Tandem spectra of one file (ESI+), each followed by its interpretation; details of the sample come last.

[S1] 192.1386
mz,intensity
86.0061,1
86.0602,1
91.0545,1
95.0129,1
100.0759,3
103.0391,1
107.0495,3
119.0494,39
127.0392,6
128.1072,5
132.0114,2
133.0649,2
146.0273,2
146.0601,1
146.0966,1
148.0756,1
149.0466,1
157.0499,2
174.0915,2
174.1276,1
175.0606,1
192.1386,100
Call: Likely formula C12H17NO ([M+H]+, ion C12H18NO+). Class: Benzene and substituted derivatives. Estimated probability 0.94. tR 110 s.
Peaks: 192.1386 C12H18NO+ (precursor); 133.0649 C9H9O+ (C3H9N lost); 128.1072 C7H14NO+ (C5H4 lost); 119.0494 C8H7O+ (C4H11N lost); 107.0495 C7H7O+ (C5H11N lost); 100.0759 C5H10NO+ (C7H8 lost)
Ranked candidates for C12H17NO [M+H]+: DEET, CCN(CC)C(=O)c1cccc(C)c1 0.28; N,N-diethyl-4-methylbenzamide, CCN(CC)C(=O)c1ccc(C)cc1 0.07; not listed 0.65

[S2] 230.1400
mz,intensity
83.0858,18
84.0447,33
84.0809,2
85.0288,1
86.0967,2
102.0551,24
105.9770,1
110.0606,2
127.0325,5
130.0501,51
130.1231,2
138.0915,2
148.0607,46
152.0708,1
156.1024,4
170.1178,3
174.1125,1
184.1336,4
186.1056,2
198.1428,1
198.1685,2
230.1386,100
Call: [M+H]+ of C11H19NO4; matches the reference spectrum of C(=O)(O)C(CCC(=O)O)NC1CCCCC1. Isomers are not excluded. tR 117 s.
Peaks: 230.1386 C11H20NO4+ (precursor); 184.1336 C10H18NO2+ (CH2O2 lost); 148.0607 C5H10NO4+ (C6H10 lost); 130.0501 C5H8NO3+; 102.0551 C4H8NO2+; 84.0447 C4H6NO+; 83.0858 C6H11+

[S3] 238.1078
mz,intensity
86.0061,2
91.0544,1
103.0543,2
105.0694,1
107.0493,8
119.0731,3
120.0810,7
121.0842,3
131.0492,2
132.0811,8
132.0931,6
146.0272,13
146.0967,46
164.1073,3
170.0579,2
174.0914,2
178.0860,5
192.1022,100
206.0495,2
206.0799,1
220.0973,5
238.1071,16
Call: Likely formula C12H15NO4 ([M+H]+, ion C12H16NO4+). Class: Carboxylic acids and derivatives. Estimated probability 0.96. tR 119 s.
Peaks: 238.1071 C12H16NO4+ (precursor); 220.0973 C12H14NO3+ (H2O lost); 192.1022 C11H14NO2+ (CH2O2 lost); 178.0860 C10H12NO2+ (C2H4O2 lost); 146.0967 C10H12N+ (C2H4O4 lost); 132.0811 C9H10N+; 120.0810 C8H10N+; 107.0493 C7H7O+
Ranked candidates for C12H15NO4 [M+H]+: 1-carboxyethylphenylalanine, CC(NC(Cc1ccccc1)C(=O)O)C(=O)O 0.30; not listed 0.70

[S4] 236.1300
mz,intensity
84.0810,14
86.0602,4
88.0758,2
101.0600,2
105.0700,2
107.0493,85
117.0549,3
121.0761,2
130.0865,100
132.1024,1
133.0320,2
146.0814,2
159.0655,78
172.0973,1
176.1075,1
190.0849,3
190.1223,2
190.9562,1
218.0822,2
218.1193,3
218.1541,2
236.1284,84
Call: Likely formula C13H17NO3 ([M+H]+, ion C13H18NO3+). Estimated probability 0.91. tR 96 s.
Peaks: 236.1284 C13H18NO3+ (precursor); 130.0865 C6H12NO2+; 107.0493 C7H7O+; 84.0810 C5H10N+

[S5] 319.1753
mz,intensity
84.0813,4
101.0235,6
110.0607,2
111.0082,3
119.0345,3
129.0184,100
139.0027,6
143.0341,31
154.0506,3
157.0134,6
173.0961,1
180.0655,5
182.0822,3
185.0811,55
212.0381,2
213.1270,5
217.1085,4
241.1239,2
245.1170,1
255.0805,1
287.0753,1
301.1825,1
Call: Likely formula C15H26O7 ([M+H]+, ion C15H27O7+). Class: Carboxylic acids and derivatives. Estimated probability 0.98. tR 49 s.
Peaks: 185.0811 C9H13O4+; 157.0134 C6H5O5+; 143.0341 C6H7O4+; 129.0184 C5H5O4+; 101.0235 C4H5O3+
Ranked candidates for C15H26O7 [M+H]+: CCCCOC(=O)CC(O)(CC(=O)OCCCC)C(=O)OC (in silico) 0.12; CCCCOC(=O)CC(O)(CC(=O)OC)C(=O)OCCCC (in silico) 0.07; CCCCOC(CC(=O)OC)(CC(=O)OCCC)C(=O)OC 0.03; not listed 0.78

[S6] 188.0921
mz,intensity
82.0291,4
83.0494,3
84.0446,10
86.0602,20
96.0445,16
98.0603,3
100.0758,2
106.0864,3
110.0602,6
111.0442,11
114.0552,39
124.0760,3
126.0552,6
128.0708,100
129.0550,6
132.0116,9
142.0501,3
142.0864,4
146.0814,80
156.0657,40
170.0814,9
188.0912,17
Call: Composition C8H14NO4+; not identified further. Class: Organooxygen compounds. Estimated probability 1.00. tR 89 s.
Peaks: 188.0912 C8H14NO4+ (precursor); 170.0814 C8H12NO3+ (H2O lost); 156.0657 C7H10NO3+ (CH4O lost); 146.0814 C6H12NO3+ (C2H2O lost); 142.0864 C7H12NO2+ (CH2O2 lost); 129.0550 C6H9O3+ (C2H5NO lost); 128.0708 C6H10NO2+ (C2H4O2 lost); 126.0552 C6H8NO2+ (C2H6O2 lost); 114.0552 C5H8NO2+ (C3H6O2 lost); 111.0442 C6H7O2+ (C2H7NO2 lost); 110.0602 C6H8NO+ (C2H6O3 lost); 96.0445 C5H6NO+ (C3H8O3 lost); 86.0602 C4H8NO+; 84.0446 C4H6NO+; 82.0291 C4H4NO+

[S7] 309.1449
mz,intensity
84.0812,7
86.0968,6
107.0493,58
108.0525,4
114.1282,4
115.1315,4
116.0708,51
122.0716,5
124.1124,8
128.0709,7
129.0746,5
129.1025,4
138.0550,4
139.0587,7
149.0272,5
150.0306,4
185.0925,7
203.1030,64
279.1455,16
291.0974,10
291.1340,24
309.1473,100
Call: Unassigned. tR 122 s.

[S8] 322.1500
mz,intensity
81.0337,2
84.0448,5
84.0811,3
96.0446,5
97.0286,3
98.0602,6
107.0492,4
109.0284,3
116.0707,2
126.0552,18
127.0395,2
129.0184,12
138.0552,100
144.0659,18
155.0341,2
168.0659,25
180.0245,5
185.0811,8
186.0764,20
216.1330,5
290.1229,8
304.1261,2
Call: Likely formula C13H23NO8 ([M+H]+, ion C13H24NO8+). Class: Organooxygen compounds. Estimated probability 0.98. tR 118 s.
Peaks: 290.1229 C12H20NO7+ (CH4O lost); 186.0764 C8H12NO4+; 185.0811 C9H13O4+; 168.0659 C8H10NO3+; 144.0659 C6H10NO3+; 138.0552 C7H8NO2+; 129.0184 C5H5O4+; 126.0552 C6H8NO2+; 107.0492 C7H7O+; 98.0602 C5H8NO+; 96.0446 C5H6NO+; 84.0448 C4H6NO+
Ranked candidates for C13H23NO8 [M+H]+: COC(=O)C(C)OC1C(O)C(CO)OC(OC)C1NC(C)=O 0.30; CC(=O)NC1C(OCCCCC(=O)O)OC(CO)C(O)C1O 0.03; not listed 0.67

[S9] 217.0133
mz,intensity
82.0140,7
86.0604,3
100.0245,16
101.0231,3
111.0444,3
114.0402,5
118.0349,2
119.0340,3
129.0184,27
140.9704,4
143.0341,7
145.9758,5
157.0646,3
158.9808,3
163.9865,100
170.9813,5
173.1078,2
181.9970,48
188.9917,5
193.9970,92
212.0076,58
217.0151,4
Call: Not annotated. tR 43 s.

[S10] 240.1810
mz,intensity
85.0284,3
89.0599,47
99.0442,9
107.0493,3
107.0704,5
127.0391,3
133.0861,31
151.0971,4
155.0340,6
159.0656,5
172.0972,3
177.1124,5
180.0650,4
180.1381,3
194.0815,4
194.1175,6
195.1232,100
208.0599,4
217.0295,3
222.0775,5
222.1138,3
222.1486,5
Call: Likely formula C10H22O5 ([M+NH4]+, ion C10H26NO5+). Class: Organooxygen compounds. Estimated probability 0.91. tR 87 s.
Peaks: 195.1232 C8H19O5+ (C2H7N lost); 177.1124 C8H17O4+ (C2H9NO lost); 151.0971 C6H15O4+ (C4H11NO lost); 107.0704 C4H11O3+; 99.0442 C5H7O2+; 89.0599 C4H9O2+
Ranked candidates for C10H22O5 [M+NH4]+: 3,6,9,12-Tetraoxatetradecan-1-ol, CCOCCOCCOCCOCCO 0.43; not listed 0.57

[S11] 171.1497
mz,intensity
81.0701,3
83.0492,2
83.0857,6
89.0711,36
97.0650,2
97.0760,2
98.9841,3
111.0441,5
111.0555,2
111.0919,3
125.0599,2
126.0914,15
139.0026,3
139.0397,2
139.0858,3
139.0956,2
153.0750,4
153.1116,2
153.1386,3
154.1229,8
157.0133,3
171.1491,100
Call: Likely formula C9H18N2O ([M+H]+, ion C9H19N2O+). Estimated probability 0.91. tR 38 s.
Peaks: 171.1491 C9H19N2O+ (precursor); 154.1229 C9H16NO+ (NH3 lost); 153.1386 C9H17N2+ (H2O lost); 126.0914 C7H12NO+ (C2H7N lost); 111.0919 C6H11N2+ (C3H8O lost); 97.0760 C5H9N2+ (C4H10O lost); 97.0650 C6H9O+ (C3H10N2 lost); 89.0711 C3H9N2O+ (C6H10 lost); 83.0857 C6H11+ (C3H8N2O lost); 83.0492 C5H7O+ (C4H12N2 lost); 81.0701 C6H9+ (C3H10N2O lost)

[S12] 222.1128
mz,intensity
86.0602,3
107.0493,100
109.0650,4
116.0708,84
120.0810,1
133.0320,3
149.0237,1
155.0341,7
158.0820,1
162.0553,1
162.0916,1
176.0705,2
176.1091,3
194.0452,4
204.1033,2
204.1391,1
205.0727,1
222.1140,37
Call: Likely formula C12H15NO3 ([M+H]+, ion C12H16NO3+). Class: Carboxylic acids and derivatives. Estimated probability 0.98. tR 79 s.
Peaks: 222.1140 C12H16NO3+ (precursor); 116.0708 C5H10NO2+; 107.0493 C7H7O+

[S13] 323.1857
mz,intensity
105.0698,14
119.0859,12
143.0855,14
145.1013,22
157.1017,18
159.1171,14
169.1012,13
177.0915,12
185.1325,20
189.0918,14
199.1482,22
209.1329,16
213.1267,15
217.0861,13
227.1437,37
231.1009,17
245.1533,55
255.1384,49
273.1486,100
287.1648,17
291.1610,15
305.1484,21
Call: Likely formula C18H26O5 ([M+H]+, ion C18H27O5+). Estimated probability 0.89. tR 64 s.
Peaks: 287.1648 C18H23O3+ (2 H2O lost); 273.1486 C17H21O3+ (CH6O2 lost); 255.1384 C17H19O2+ (CH8O3 lost); 245.1533 C16H21O2+ (C2H6O3 lost); 227.1437 C16H19O+ (C2H8O4 lost); 213.1267 C15H17O+; 209.1329 C16H17+; 199.1482 C15H19+; 189.0918 C12H13O2+; 185.1325 C14H17+; 177.0915 C11H13O2+; 169.1012 C13H13+; 159.1171 C12H15+; 157.1017 C12H13+; 145.1013 C11H13+; 143.0855 C11H11+; 119.0859 C9H11+; 105.0698 C8H9+

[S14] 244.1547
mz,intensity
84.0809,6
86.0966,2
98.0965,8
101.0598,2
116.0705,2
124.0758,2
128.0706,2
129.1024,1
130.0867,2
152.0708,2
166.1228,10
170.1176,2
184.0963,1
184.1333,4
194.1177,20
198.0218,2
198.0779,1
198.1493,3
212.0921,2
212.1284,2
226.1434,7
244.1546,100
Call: Composition C12H22NO4+; not identified further. Estimated probability 1.00. tR 90 s.
Peaks: 244.1546 C12H22NO4+ (precursor); 226.1434 C12H20NO3+ (H2O lost); 212.1284 C11H18NO3+ (CH4O lost); 198.1493 C11H20NO2+ (CH2O2 lost); 194.1177 C11H16NO2+ (CH6O2 lost); 184.1333 C10H18NO2+ (C2H4O2 lost); 184.0963 C9H14NO3+ (C3H8O lost); 170.1176 C9H16NO2+ (C3H6O2 lost); 166.1228 C10H16NO+ (C2H6O3 lost); 130.0867 C6H12NO2+; 128.0706 C6H10NO2+; 124.0758 C7H10NO+; 116.0705 C5H10NO2+; 101.0598 C5H9O2+; 98.0965 C6H12N+; 86.0966 C5H12N+; 84.0809 C5H10N+

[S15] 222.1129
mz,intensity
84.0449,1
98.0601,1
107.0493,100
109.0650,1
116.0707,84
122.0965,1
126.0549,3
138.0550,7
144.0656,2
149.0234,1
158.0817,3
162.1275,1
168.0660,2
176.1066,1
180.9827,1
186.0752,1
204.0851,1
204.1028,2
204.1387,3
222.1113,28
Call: Likely formula C12H15NO3 ([M+H]+, ion C12H16NO3+). Class: Carboxylic acids and derivatives. Estimated probability 0.98. tR 41 s.
Peaks: 222.1113 C12H16NO3+ (precursor); 138.0550 C7H8NO2+ (C5H8O lost); 116.0707 C5H10NO2+; 107.0493 C7H7O+

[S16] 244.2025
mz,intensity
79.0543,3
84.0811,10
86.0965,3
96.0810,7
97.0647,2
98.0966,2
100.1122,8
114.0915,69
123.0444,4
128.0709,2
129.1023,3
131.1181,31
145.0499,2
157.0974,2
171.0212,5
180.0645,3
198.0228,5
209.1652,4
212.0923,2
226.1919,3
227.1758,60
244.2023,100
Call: Composition C12H26N3O2+; not identified further. Estimated probability 1.00. tR 67 s.
Peaks: 244.2023 C12H26N3O2+ (precursor); 227.1758 C12H23N2O2+ (NH3 lost); 209.1652 C12H21N2O+ (H2O + NH3 lost); 131.1181 C6H15N2O+; 129.1023 C6H13N2O+; 123.0444 C7H7O2+; 114.0915 C6H12NO+; 100.1122 C6H14N+; 96.0810 C6H10N+; 84.0811 C5H10N+

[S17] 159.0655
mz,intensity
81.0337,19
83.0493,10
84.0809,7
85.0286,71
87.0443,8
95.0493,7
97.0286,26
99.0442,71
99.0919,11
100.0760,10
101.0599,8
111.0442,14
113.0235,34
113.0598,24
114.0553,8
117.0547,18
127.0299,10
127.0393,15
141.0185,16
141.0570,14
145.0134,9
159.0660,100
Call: Level 4: C7H11O4+. tR 50 s.
Peaks: 159.0660 C7H11O4+ (precursor); 127.0393 C6H7O3+ (CH4O lost); 117.0547 C5H9O3+ (C2H2O lost); 113.0598 C6H9O2+ (CH2O2 lost); 113.0235 C5H5O3+ (C2H6O lost); 111.0442 C6H7O2+ (CH4O2 lost); 101.0599 C5H9O2+ (C2H2O2 lost); 99.0442 C5H7O2+ (C2H4O2 lost); 97.0286 C5H5O2+ (C2H6O2 lost); 95.0493 C6H7O+ (CH2O2 + H2O lost); 87.0443 C4H7O2+ (C3H4O2 lost); 85.0286 C4H5O2+ (C3H6O2 lost); 83.0493 C5H7O+ (C2H4O3 lost); 81.0337 C5H5O+ (C2H6O3 lost)

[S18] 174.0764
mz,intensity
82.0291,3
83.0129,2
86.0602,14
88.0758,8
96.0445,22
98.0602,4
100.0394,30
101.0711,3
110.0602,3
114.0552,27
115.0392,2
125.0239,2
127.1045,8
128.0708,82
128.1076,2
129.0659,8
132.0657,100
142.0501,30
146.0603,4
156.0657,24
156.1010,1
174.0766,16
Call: Likely formula C7H11NO4 ([M+H]+, ion C7H12NO4+). Class: Carboxylic acids and derivatives. Estimated probability 0.99. tR 87 s.
Peaks: 174.0766 C7H12NO4+ (precursor); 156.0657 C7H10NO3+ (H2O lost); 142.0501 C6H8NO3+ (CH4O lost); 132.0657 C5H10NO3+ (C2H2O lost); 128.0708 C6H10NO2+ (CH2O2 lost); 114.0552 C5H8NO2+ (C2H4O2 lost); 100.0394 C4H6NO2+ (C3H6O2 lost); 96.0445 C5H6NO+ (C2H6O3 lost); 88.0758 C4H10NO+ (C3H2O3 lost); 86.0602 C4H8NO+ (C3H4O3 lost)

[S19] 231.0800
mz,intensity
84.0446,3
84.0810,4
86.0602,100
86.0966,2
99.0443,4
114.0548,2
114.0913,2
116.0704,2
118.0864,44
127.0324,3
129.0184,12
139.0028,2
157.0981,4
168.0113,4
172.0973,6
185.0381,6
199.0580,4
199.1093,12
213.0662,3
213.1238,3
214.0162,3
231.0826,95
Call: Not annotated. tR 60 s.

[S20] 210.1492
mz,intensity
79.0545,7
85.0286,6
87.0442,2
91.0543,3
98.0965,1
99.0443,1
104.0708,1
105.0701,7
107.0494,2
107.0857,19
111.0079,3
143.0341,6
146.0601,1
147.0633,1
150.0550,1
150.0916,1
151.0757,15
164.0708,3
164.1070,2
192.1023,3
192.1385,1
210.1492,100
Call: Composition C12H20NO2+; not identified further. Estimated probability 0.98. tR 88 s.
Peaks: 210.1492 C12H20NO2+ (precursor); 192.1385 C12H18NO+ (H2O lost); 164.1070 C10H14NO+ (C2H6O lost); 151.0757 C9H11O2+ (C3H9N lost); 150.0916 C9H12NO+ (C3H8O lost); 107.0857 C8H11+; 107.0494 C7H7O+; 105.0701 C8H9+; 104.0708 C4H10NO2+; 99.0443 C5H7O2+; 98.0965 C6H12N+; 91.0543 C7H7+; 87.0442 C4H7O2+; 85.0286 C4H5O2+; 79.0545 C6H7+

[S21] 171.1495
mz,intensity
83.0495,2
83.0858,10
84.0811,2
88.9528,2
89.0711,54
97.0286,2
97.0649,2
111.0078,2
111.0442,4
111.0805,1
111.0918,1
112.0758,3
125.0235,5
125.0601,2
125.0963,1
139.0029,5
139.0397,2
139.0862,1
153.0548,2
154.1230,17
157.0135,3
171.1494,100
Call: Likely formula C9H18N2O ([M+H]+, ion C9H19N2O+). Estimated probability 0.93. tR 73 s.
Peaks: 171.1494 C9H19N2O+ (precursor); 154.1230 C9H16NO+ (NH3 lost); 112.0758 C6H10NO+ (C3H9N lost); 89.0711 C3H9N2O+ (C6H10 lost); 83.0858 C6H11+ (C3H8N2O lost)
Ranked candidates for C9H18N2O [M+H]+: 2-amino-N-cyclohexylpropanamide, CC(N)C(=O)NC1CCCCC1 0.04; 3-amino-N-cyclohexylpropanamide, NCCC(=O)NC1CCCCC1 0.04; 3-(cyclohexylamino)propanamide, NC(=O)CCNC1CCCCC1 0.04; not listed 0.88

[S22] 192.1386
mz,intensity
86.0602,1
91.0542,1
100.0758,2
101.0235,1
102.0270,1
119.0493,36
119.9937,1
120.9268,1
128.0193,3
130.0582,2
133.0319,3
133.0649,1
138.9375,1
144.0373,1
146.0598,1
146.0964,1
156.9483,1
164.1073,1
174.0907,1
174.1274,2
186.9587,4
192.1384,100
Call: Composition C12H18NO+; not identified further. Class: Benzene and substituted derivatives. Estimated probability 1.00. tR 41 s.
Peaks: 192.1384 C12H18NO+ (precursor); 174.1274 C12H16N+ (H2O lost); 119.0493 C8H7O+ (C4H11N lost); 100.0758 C5H10NO+ (C7H8 lost)

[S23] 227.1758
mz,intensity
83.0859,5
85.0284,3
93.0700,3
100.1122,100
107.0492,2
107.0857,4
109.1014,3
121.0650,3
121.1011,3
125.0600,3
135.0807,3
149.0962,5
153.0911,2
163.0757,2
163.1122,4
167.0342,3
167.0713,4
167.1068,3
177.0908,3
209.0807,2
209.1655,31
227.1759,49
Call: Composition C12H23N2O2+; not identified further. Estimated probability 1.00. tR 48 s.
Peaks: 227.1759 C12H23N2O2+ (precursor); 209.1655 C12H21N2O+ (H2O lost); 149.0962 C10H13O+ (C2H10N2O lost); 107.0857 C8H11+; 100.1122 C6H14N+; 83.0859 C6H11+

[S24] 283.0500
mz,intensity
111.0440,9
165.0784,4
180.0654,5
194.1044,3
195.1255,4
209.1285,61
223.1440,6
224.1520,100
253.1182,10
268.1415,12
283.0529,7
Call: Unknown. tR 40 s.

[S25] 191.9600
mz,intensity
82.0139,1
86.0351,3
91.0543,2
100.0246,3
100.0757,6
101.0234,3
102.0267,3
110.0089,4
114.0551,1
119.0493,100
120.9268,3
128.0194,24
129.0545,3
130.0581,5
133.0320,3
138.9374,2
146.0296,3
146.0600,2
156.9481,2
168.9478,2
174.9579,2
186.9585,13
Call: Not annotated. tR 44 s.

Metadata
Source given for the study: environmental samples
Instrument: Q Exactive
Setting: coral reef, Moorea
Material: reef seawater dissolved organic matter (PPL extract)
Extract: solid-phase extraction (PPL)
Project: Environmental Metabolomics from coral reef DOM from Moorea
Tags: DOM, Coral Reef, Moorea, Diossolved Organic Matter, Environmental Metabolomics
